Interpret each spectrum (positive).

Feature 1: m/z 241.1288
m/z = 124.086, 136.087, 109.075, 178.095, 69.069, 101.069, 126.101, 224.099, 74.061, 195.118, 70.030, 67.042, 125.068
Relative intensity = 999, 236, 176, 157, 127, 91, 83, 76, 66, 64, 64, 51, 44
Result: C10H17N4O3+; most likely C10H16N4O3 as [M+H]+. No structure assigned. Confidence 0.94. Retention 51.1 min.
Ranked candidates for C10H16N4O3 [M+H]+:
  Balenine, Cn1cnc(CC(NC(=O)CCN)C(=O)O)c1, p=0.21
  other, p=0.79
Fragment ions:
  69.069: C5H9+
  74.061: C3H8NO+
  109.075: C6H9N2+
  124.086: C6H10N3+
  126.101: C6H12N3+
  136.087: C7H10N3+

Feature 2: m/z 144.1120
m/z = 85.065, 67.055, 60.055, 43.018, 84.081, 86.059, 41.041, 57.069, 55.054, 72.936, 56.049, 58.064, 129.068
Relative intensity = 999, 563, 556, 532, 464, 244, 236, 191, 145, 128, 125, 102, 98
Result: Ion formula C6H14N3O+; adduct and structure open. Possibly formed in the source. Confidence 1.00. Retention 51.4 min.
Fragment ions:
  43.018: C2H3O+
  55.054: C4H7+ (loss of C2H7N3O)
  56.049: C3H6N+ (loss of C3H8N2O)
  57.069: C4H9+ (loss of C2H5N3O)
  58.064: C3H8N+ (loss of C3H6N2O)
  67.055: C5H7+ (loss of CH7N3O)
  84.081: C5H10N+ (loss of CH4N2O)
  85.065: C5H9O+ (loss of CH5N3)
  86.059: C4H8NO+ (loss of C2H6N2)

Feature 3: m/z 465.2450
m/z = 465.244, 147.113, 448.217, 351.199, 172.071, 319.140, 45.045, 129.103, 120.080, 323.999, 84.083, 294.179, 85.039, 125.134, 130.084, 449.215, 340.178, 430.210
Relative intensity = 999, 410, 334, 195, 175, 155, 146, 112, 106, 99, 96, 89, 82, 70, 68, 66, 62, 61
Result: C21H33N6O6+; most likely C21H32N6O6 as [M+H]+. No structure assigned. Confidence 0.94. Retention 51.9 min.
Ranked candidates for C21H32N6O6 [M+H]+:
  NCCCCC(NC(=O)C(Cc1ccccc1)NC(=O)CNC(=O)C(N)CC(N)=O)C(=O)O (in silico), p=0.21
  other, p=0.79
Fragment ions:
  85.039: C3H5N2O+
  120.080: C8H10N+
  129.103: C6H13N2O+
  147.113: C6H15N2O2+
  172.071: C6H10N3O3+
  319.140: C15H19N4O4+
  351.199: C12H27N6O6+
  430.210: C21H28N5O5+ (loss of H2O + NH3)
  448.217: C21H30N5O6+ (loss of NH3)
  449.215: C20H29N6O6+ (loss of CH4)
  465.244: precursor

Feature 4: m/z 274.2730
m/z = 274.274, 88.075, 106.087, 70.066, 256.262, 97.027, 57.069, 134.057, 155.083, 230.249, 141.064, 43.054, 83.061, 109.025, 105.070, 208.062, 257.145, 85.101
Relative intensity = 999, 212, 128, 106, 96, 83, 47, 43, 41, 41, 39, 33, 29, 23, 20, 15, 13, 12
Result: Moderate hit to Lauryldiethanolamine, CCCCCCCCCCCCN(CCO)CCO; C16H35NO2 as [M+H]+. The formula is firmer than the structure. Chain, branch and double-bond positions are not determined. Retention 52.0 min.
Fragment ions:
  57.069: C4H9+
  70.066: C4H8N+
  85.101: C6H13+
  88.075: C4H10NO+
  106.087: C4H12NO2+
  230.249: C14H32NO+ (loss of C2H4O)
  256.262: C16H34NO+ (loss of H2O)
  274.274: precursor

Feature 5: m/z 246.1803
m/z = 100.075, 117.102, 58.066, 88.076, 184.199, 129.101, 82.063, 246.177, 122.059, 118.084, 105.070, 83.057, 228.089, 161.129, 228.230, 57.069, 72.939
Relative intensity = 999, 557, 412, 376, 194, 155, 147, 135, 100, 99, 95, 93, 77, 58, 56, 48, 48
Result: Ion formula C11H24N3O3+; adduct and structure open. Confidence 0.99. Retention 52.0 min.
Fragment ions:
  57.069: C4H9+
  58.066: C3H8N+
  88.076: C4H10NO+
  100.075: C5H10NO+
  105.070: C8H9+
  117.102: C5H13N2O+
  122.059: C7H8NO+
  129.101: C6H13N2O+
  161.129: C7H17N2O2+ (loss of C4H7NO)

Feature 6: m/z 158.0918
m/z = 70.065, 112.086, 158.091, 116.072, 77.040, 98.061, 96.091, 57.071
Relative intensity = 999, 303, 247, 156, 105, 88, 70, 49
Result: C6H12N3O2+; most likely C6H11N3O2 as [M+H]+. No structure assigned. Confidence 0.97. Retention 52.4 min.
Fragment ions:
  70.065: C4H8N+ (loss of C2H4N2O2)
  98.061: C5H8NO+ (loss of CH4N2O)
  112.086: C5H10N3+ (loss of CH2O2)
  116.072: C5H10NO2+ (loss of CH2N2)
  158.091: precursor

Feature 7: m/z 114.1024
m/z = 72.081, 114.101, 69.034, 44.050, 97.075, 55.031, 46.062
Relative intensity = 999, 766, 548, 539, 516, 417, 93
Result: C5H12N3+; most likely C5H11N3 as [M+H]+. No structure assigned. Confidence 0.91. Retention 53.0 min.
Ranked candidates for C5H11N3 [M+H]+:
  pyrrolidine-1-carboximidamide, N=C(N)N1CCCC1, p=0.45
  4,5,6,7-tetrahydro-1H-1,3-diazepin-2-amine, NC1=NCCCCN1, p=0.04
  other, p=0.51
Fragment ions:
  44.050: C2H6N+ (loss of C3H6N2)
  72.081: C4H10N+ (loss of CH2N2)
  97.075: C5H9N2+ (loss of NH3)
  114.101: precursor

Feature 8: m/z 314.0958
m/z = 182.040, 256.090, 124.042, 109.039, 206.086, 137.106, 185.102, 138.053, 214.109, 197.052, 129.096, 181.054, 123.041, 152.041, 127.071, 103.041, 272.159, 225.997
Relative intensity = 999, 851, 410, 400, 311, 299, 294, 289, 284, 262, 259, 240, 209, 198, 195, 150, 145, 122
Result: No confident match or formula. Retention 54.8 min.

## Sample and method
Organism: Homo sapiens
Instrument: 6545 Q-TOF LC/MS
Study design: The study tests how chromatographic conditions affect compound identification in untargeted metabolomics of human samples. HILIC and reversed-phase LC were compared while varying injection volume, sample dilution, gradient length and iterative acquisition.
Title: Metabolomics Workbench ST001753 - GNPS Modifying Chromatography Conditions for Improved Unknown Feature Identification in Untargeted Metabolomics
